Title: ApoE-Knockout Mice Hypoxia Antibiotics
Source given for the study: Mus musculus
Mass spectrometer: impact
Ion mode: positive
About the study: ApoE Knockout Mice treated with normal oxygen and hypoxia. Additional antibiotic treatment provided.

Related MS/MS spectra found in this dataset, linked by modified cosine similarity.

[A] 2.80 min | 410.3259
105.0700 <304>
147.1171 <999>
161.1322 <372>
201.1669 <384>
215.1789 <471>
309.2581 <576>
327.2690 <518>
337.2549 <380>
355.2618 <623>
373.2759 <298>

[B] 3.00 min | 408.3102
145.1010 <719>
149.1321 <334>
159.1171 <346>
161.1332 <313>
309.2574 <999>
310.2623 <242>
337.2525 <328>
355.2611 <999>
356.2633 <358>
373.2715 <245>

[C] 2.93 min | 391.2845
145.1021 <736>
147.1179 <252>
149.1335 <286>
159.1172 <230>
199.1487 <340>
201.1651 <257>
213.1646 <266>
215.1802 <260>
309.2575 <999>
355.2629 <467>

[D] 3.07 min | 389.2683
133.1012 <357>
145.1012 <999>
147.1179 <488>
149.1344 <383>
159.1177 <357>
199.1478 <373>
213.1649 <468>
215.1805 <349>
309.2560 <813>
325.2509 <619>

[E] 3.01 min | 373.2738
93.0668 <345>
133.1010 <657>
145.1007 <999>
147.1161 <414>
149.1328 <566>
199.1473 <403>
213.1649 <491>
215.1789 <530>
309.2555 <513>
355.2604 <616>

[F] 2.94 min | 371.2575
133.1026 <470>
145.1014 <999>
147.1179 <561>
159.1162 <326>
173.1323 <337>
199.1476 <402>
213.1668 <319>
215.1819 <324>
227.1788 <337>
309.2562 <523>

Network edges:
B = C +H3N (17.0257)
A = B +H2 (2.0157)
C = F +H4O (20.0270)
C = D +H2 (2.0162)
C = E +H2O (18.0107)

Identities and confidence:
B: Tentative: 12-Ketolithocholic acid (C24H38O4, [M+NH4]+), CC(CCC(=O)O)C1CCC2C3CCC4CC(O)CCC4(C)C3CC(=O)C12C, or a close isomer.
C: [M+H]+ of 12-Ketolithocholic acid (C24H38O4); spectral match. CC(CCC(=O)O)C1CCC2C3CCC4CC(O)CCC4(C)C3CC(=O)C12C
A: analog of B with +H2: C24H40O4 as [M+NH4]+ (level 3). Likely change: two more hydrogens (a reduced form).
F: Composition C24H35O3+; not identified further. Likely class: Steroids and steroid derivatives.
D: Composition C24H37O4+; not identified further.
E: Composition C24H37O3+; not identified further. May be an in-source fragment. Confidence 1.00.
